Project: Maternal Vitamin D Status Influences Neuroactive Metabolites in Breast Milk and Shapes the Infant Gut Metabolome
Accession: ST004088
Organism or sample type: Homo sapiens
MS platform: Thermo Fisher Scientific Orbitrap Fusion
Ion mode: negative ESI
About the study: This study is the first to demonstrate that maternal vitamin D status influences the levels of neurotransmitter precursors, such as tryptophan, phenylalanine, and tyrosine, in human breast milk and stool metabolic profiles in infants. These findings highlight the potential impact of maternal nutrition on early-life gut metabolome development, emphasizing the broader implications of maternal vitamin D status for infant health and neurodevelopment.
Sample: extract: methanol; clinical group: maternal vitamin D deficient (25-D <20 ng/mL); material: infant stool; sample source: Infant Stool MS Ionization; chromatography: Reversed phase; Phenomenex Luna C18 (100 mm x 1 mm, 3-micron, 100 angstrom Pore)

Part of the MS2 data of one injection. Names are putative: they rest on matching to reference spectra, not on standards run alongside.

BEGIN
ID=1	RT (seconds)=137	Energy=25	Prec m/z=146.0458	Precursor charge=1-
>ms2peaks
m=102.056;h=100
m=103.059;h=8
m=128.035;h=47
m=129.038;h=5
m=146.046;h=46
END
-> Ion formula C5H8NO4-; adduct and structure open. Class: Carboxylic acids and derivatives. Confidence 1.00.
Peaks: 146.046: C5H8NO4- precursor; 128.035: C5H6NO3- (loss of H2O); 102.056: C4H8NO2- (loss of CO2)

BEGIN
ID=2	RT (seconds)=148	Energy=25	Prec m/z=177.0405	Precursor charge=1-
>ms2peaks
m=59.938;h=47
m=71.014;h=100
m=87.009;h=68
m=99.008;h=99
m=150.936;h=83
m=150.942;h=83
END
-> Ion formula C6H9O6-; adduct and structure open. Confidence 1.00.
Peaks: 99.008: C4H3O3- (loss of C2H6O3); 87.009: C3H3O3- (loss of C3H6O3); 71.014: C3H3O2- (loss of C3H6O4)

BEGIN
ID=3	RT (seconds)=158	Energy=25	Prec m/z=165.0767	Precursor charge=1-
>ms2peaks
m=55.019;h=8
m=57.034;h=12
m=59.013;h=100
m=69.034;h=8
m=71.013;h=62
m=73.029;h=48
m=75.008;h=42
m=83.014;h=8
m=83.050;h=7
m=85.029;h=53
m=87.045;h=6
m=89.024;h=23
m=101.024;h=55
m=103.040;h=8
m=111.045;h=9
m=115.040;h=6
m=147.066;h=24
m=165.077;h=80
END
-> Ion formula C6H13O5-; adduct and structure open. Class: Organooxygen compounds. Confidence 1.00.
Peaks: 165.077: C6H13O5- precursor; 147.066: C6H11O4- (loss of H2O); 115.040: C5H7O3- (loss of CH6O2); 111.045: C6H7O2- (loss of 3 H2O); 103.040: C4H7O3- (loss of C2H6O2); 101.024: C4H5O3- (loss of C2H8O2); 89.024: C3H5O3- (loss of C3H8O2); 87.045: C4H7O2- (loss of C2H6O3); 85.029: C4H5O2- (loss of C2H8O3); 83.050: C5H7O- (loss of CH6O4); 83.014: C4H3O2- (loss of C2H10O3); 75.008: C2H3O3- (loss of C4H10O2); 73.029: C3H5O2- (loss of C3H8O3); 71.013: C3H3O2- (loss of C3H10O3); 69.034: C4H5O- (loss of C2H8O4); 59.013: C2H3O2- (loss of C4H10O3); 57.034: C3H5O- (loss of C3H8O4); 55.019: C3H3O- (loss of C3H10O4)

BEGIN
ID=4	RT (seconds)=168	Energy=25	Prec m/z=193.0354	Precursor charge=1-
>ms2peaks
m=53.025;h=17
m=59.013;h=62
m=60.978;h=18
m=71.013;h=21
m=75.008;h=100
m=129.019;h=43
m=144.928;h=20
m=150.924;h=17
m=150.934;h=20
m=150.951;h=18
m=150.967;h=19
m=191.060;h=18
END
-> C6H9O7-; most likely C6H10O7 as [M-H]-. No structure assigned. Confidence 0.96.
Possible structures for C6H10O7 [M-H]- (probability): 3-dehydro-gulonate, O=C(O)C(O)C(=O)C(O)C(O)CO, p=0.16; 5-Keto-D-gluconate, O=C(O)C(O)C(O)C(O)C(=O)CO, p=0.12; 2,3,4,5-tetrahydroxy-6-oxohexanoic acid, O=CC(O)C(O)C(O)C(O)C(=O)O, p=0.08; something else, p=0.64
Peaks: 129.019: C5H5O4- (loss of CH2O2 + H2O); 75.008: C2H3O3- (loss of C4H6O4); 71.013: C3H3O2- (loss of C3H6O5); 59.013: C2H3O2- (loss of C4H6O5)

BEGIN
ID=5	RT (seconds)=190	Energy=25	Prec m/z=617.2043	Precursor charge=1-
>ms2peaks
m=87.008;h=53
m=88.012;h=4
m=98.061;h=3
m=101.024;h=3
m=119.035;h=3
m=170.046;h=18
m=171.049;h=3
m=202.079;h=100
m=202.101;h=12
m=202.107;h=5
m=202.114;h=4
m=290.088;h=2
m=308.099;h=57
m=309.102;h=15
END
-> Ion formula C22H37N2O18-; adduct and structure open. Class: Organooxygen compounds. Confidence 0.99.
Peaks: 308.099: C11H18NO9-; 170.046: C7H8NO4-; 87.008: C3H3O3-

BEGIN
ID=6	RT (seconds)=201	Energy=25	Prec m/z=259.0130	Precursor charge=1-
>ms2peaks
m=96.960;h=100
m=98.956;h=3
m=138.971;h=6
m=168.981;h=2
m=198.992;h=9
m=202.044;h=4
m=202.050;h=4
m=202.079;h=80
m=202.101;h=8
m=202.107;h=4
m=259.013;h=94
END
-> C6H11O9S-; most likely C6H12O9S as [M-H]-. No structure assigned. Confidence 0.99.
Possible structures for C6H12O9S [M-H]- (probability): galactose 6-sulfate, O=S(=O)(O)OCC1OC(O)C(O)C(O)C1O, p=0.18; glucose 6-sulfate, O=CC(O)C(O)C(O)C(O)COS(=O)(=O)O, p=0.07; something else, p=0.75
Peaks: 259.013: C6H11O9S- precursor; 198.992: C4H7O7S- (loss of C2H4O2); 138.971: C2H3O5S- (loss of C4H8O4); 96.960: HO4S- (loss of C6H10O5)

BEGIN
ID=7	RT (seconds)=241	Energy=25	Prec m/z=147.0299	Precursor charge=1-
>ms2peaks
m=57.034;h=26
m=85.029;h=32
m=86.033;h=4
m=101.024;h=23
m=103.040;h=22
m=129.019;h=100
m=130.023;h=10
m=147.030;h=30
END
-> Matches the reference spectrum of 2-Hydroxyglutaric acid. Formula C5H8O5, ion [M-H]-, structure C(=O)(O)CCC(O)C(=O)O. The spectrum does not separate it from 3-Hydroxyglutaric acid (O=C(O)CC(O)CC(=O)O). Compound class: Hydroxy acids and derivatives.
Peaks: 147.030: C5H7O5- precursor; 129.019: C5H5O4- (loss of H2O); 103.040: C4H7O3- (loss of CO2); 101.024: C4H5O3- (loss of CH2O2); 85.029: C4H5O2- (loss of CH2O3); 57.034: C3H5O- (loss of C2H2O4)

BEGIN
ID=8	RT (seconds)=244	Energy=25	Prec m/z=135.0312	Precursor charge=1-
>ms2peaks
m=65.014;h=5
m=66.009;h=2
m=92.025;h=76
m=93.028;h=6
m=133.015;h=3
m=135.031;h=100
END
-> Ion formula C5H3N4O-; adduct and structure open. Class: Imidazopyrimidines. Confidence 1.00.
Peaks: 135.031: C5H3N4O- precursor; 92.025: C4H2N3- (loss of HNCO); 65.014: C3HN2- (loss of C2H2N2O)

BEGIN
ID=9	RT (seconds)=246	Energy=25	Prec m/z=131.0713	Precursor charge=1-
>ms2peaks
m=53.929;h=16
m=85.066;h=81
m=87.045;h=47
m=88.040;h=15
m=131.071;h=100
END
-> Ion formula C6H11O3-; adduct and structure open. Confidence 1.00.
Peaks: 131.071: C6H11O3- precursor; 87.045: C4H7O2- (loss of C2H4O); 85.066: C5H9O- (loss of CH2O2)

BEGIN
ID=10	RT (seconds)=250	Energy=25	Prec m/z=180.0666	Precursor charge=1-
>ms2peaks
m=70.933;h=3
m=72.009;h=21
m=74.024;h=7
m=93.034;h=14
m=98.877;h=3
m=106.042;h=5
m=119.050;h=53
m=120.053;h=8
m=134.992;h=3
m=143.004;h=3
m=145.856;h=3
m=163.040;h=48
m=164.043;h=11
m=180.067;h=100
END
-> [M-H]- of Tyrosine (C9H11NO3); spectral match. NC(Cc1ccc(O)cc1)C(=O)O.
Peaks: 180.067: C9H10NO3- precursor; 163.040: C9H7O3- (loss of NH3); 119.050: C8H7O- (loss of CH3NO2); 93.034: C6H5O- from *c1ccc(O)cc1; 74.024: C2H4NO2- glycinate; 72.009: C2H2NO2- (loss of C7H8O)

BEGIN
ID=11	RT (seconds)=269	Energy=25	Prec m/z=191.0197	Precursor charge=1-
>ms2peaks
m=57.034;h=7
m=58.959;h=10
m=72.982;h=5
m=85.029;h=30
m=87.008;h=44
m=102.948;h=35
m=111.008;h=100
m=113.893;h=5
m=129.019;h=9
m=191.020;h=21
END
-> Putatively Citric acid (C6H8O7, [M-H]-): O=C(O)CC(O)(CC(=O)O)C(=O)O.
Peaks: 191.020: C6H7O7- precursor; 129.019: C5H5O4- (loss of CH2O3); 111.008: C5H3O3- (loss of CH4O4); 87.008: C3H3O3- (loss of C3H4O4); 85.029: C4H5O2- (loss of C2H2O5); 57.034: C3H5O- (loss of C3H2O6)

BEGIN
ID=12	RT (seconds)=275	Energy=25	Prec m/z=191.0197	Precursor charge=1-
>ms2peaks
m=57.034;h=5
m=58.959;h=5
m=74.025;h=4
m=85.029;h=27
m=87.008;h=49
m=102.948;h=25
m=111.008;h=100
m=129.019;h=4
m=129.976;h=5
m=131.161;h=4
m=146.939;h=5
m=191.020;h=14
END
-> Citric acid, C6H8O7, [M-H]-, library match (level 2). SMILES O=C(O)CC(O)(CC(=O)O)C(=O)O. Belongs to Organic acids and derivatives > Carboxylic acids and derivatives.
Peaks: 191.020: C6H7O7- precursor; 129.019: C5H5O4- (loss of CH2O3); 111.008: C5H3O3- (loss of CH4O4); 87.008: C3H3O3- (loss of C3H4O4); 85.029: C4H5O2- (loss of C2H2O5); 57.034: C3H5O- (loss of C3H2O6)

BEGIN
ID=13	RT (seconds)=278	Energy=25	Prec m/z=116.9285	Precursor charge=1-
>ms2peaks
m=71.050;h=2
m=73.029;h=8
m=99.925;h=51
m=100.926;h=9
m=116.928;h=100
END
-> Not annotated.

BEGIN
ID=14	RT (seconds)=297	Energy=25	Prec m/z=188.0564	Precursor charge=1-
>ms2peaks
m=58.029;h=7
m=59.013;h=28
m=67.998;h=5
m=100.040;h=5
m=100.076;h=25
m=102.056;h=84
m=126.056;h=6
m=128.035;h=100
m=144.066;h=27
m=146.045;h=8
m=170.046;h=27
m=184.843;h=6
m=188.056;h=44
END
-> N-acetyl-dl-glutamic acid, C7H11NO5, [M-H]-, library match (level 2). SMILES CC(O)=NC(CCC(=O)O)C(=O)O. Class: Organic acids and derivatives > Carboxylic acids and derivatives.
Peaks: 188.056: C7H10NO5- precursor; 170.046: C7H8NO4- (loss of H2O); 146.045: C5H8NO4- (loss of C2H2O); 144.066: C6H10NO3- (loss of CO2); 128.035: C5H6NO3- from *CC(N=C(C)O)C(=O)O; 126.056: C6H8NO2- (loss of CH2O3); 102.056: C4H8NO2- (loss of C3H2O3); 100.076: C5H10NO- (loss of C2O4); 100.040: C4H6NO2- (loss of C3H4O3); 59.013: C2H3O2- acetate or sugar cross-ring ion; 58.029: C2H4NO- (loss of C5H6O4)

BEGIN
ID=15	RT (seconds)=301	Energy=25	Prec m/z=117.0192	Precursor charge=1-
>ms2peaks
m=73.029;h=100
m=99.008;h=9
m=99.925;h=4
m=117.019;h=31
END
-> C4H5O4-; most likely C4H6O4 as [M-H]-. No structure assigned. Confidence 0.96.
Possible structures for C4H6O4 [M-H]- (probability): Succinic acid, O=C(O)CCC(=O)O, p=0.37; something else, p=0.63
Peaks: 117.019: C4H5O4- precursor; 99.008: C4H3O3- (loss of H2O); 73.029: C3H5O2- (loss of CO2)

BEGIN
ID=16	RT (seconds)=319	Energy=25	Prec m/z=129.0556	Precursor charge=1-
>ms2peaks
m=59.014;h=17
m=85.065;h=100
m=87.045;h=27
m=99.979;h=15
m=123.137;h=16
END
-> C6H9O3-; most likely C6H10O3 as [M-H]-. No structure assigned. Confidence 0.96.
Peaks: 87.045: C4H7O2- (loss of C2H2O); 85.065: C5H9O- (loss of CO2); 59.014: C2H3O2- (loss of C4H6O)

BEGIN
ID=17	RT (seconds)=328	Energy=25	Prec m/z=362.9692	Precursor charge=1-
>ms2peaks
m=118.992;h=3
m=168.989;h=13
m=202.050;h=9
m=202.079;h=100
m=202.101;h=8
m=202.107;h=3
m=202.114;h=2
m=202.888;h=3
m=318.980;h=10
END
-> No confident match or formula.

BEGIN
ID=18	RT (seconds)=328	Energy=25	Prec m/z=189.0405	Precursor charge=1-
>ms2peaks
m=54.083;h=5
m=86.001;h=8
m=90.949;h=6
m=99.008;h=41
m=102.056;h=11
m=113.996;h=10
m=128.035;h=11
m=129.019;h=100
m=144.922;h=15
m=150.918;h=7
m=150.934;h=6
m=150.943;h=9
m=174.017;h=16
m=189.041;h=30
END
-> Ion formula C7H9O6-; adduct and structure open. Confidence 1.00.
Peaks: 189.041: C7H9O6- precursor; 174.017: C6H6O6-•; 129.019: C5H5O4- (loss of C2H4O2); 99.008: C4H3O3- (loss of C3H6O3)

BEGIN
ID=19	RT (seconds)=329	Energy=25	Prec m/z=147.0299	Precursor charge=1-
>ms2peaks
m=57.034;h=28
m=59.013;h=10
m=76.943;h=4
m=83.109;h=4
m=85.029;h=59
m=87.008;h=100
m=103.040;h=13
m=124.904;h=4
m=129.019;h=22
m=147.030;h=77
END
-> Ion formula C5H7O5-; adduct and structure open. Confidence 1.00.
Peaks: 147.030: C5H7O5- precursor; 129.019: C5H5O4- (loss of H2O); 103.040: C4H7O3- (loss of CO2); 87.008: C3H3O3- (loss of C2H4O2); 85.029: C4H5O2- (loss of CH2O3); 59.013: C2H3O2- (loss of C3H4O3); 57.034: C3H5O- (loss of C2H2O4)

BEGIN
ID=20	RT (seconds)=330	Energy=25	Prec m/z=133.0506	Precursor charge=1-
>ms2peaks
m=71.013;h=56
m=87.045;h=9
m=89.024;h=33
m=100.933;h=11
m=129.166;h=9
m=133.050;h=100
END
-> Ion formula C5H9O4-; adduct and structure open. Confidence 0.96.
Peaks: 133.050: C5H9O4- precursor; 89.024: C3H5O3- (loss of C2H4O); 87.045: C4H7O2- (loss of CH2O2); 71.013: C3H3O2- (loss of C2H6O2)

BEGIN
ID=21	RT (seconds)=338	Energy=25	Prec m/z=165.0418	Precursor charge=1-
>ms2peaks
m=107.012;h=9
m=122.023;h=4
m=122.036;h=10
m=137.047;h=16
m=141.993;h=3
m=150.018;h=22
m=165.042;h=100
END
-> C6H5N4O2-; most likely C6H6N4O2 as [M-H]-. No structure assigned. Class: Imidazopyrimidines. Confidence 0.97.
Possible structures for C6H6N4O2 [M-H]- (probability): 1-methyl-7,9-dihydropurine-6,8-dione, Cn1cnc2[nH]c(=O)[nH]c2c1=O, p=0.14; 3-methyl-7,9-dihydropurine-6,8-dione, Cn1cnc(=O)c2[nH]c(=O)[nH]c21, p=0.09; 7-methyl-3,9-dihydropurine-2,8-dione, Cn1c(=O)[nH]c2[nH]c(=O)ncc21, p=0.06; 9-methyl-6,7,8,9-tetrahydro-1H-purine-6,8-dione, Cn1c(=O)[nH]c2c(=O)[nH]cnc21, p=0.04; something else, p=0.67
Peaks: 165.042: C6H5N4O2- precursor; 137.047: C5H5N4O- (loss of CO); 122.036: C5H4N3O- (loss of HNCO); 122.023: C4H2N4O-•; 107.012: C4HN3O-•

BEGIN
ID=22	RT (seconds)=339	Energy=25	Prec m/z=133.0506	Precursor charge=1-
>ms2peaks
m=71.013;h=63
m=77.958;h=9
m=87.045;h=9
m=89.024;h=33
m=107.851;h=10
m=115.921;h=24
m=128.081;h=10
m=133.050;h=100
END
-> Ion formula C5H9O4-; adduct and structure open. Confidence 0.96.
Peaks: 133.050: C5H9O4- precursor; 89.024: C3H5O3- (loss of C2H4O); 87.045: C4H7O2- (loss of CH2O2); 71.013: C3H3O2- (loss of C2H6O2)

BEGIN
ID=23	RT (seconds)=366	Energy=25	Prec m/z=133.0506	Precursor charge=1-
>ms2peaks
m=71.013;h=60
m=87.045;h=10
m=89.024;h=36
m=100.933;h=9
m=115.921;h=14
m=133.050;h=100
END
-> Ion formula C5H9O4-; adduct and structure open. Confidence 0.96.
Peaks: 133.050: C5H9O4- precursor; 89.024: C3H5O3- (loss of C2H4O); 87.045: C4H7O2- (loss of CH2O2); 71.013: C3H3O2- (loss of C2H6O2)

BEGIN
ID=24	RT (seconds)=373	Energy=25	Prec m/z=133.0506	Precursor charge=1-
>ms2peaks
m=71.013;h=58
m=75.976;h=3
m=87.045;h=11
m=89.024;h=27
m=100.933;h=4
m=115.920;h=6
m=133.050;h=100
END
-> Ion formula C5H9O4-; adduct and structure open. Confidence 0.96.
Peaks: 133.050: C5H9O4- precursor; 89.024: C3H5O3- (loss of C2H4O); 87.045: C4H7O2- (loss of CH2O2); 71.013: C3H3O2- (loss of C2H6O2)

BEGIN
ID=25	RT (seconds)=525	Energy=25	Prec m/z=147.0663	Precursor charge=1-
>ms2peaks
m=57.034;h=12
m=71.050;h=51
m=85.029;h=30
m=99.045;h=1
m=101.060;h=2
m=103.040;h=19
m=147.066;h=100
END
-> Ion formula C6H11O4-; adduct and structure open. Confidence 1.00.
Peaks: 147.066: C6H11O4- precursor; 103.040: C4H7O3- (loss of C2H4O); 101.060: C5H9O2- (loss of CH2O2); 85.029: C4H5O2- (loss of C2H6O2); 71.050: C4H7O- (loss of C2H4O3); 57.034: C3H5O- (loss of C3H6O3)

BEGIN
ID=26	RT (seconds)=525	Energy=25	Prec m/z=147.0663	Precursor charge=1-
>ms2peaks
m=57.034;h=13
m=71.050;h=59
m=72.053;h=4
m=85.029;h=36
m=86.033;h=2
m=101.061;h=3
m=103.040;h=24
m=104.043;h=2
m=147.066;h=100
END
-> Ion formula C6H11O4-; adduct and structure open. Confidence 1.00.
Peaks: 147.066: C6H11O4- precursor; 103.040: C4H7O3- (loss of C2H4O); 101.061: C5H9O2- (loss of CH2O2); 85.029: C4H5O2- (loss of C2H6O2); 71.050: C4H7O- (loss of C2H4O3); 57.034: C3H5O- (loss of C3H6O3)

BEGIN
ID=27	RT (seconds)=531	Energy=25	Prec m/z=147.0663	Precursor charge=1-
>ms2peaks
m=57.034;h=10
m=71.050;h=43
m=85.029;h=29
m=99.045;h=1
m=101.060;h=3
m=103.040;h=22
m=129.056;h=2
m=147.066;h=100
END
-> Ion formula C6H11O4-; adduct and structure open. Confidence 1.00.
Peaks: 147.066: C6H11O4- precursor; 103.040: C4H7O3- (loss of C2H4O); 101.060: C5H9O2- (loss of CH2O2); 85.029: C4H5O2- (loss of C2H6O2); 71.050: C4H7O- (loss of C2H4O3); 57.034: C3H5O- (loss of C3H6O3)

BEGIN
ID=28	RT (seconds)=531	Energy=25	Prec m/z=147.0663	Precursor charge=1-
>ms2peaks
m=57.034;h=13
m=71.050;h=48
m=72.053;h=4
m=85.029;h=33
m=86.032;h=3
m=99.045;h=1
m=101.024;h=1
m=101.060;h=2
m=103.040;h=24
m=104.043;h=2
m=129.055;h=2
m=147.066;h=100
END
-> Ion formula C6H11O4-; adduct and structure open. Confidence 1.00.
Peaks: 147.066: C6H11O4- precursor; 103.040: C4H7O3- (loss of C2H4O); 101.060: C5H9O2- (loss of CH2O2); 85.029: C4H5O2- (loss of C2H6O2); 71.050: C4H7O- (loss of C2H4O3); 57.034: C3H5O- (loss of C3H6O3)

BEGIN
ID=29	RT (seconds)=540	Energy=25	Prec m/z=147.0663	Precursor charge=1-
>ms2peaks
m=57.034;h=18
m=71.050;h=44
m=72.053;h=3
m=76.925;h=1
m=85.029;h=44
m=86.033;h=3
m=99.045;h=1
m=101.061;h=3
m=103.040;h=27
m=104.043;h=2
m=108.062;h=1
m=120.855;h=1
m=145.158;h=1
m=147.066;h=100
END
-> Ion formula C6H11O4-; adduct and structure open. Confidence 1.00.
Peaks: 147.066: C6H11O4- precursor; 103.040: C4H7O3- (loss of C2H4O); 101.061: C5H9O2- (loss of CH2O2); 85.029: C4H5O2- (loss of C2H6O2); 71.050: C4H7O- (loss of C2H4O3); 57.034: C3H5O- (loss of C3H6O3)
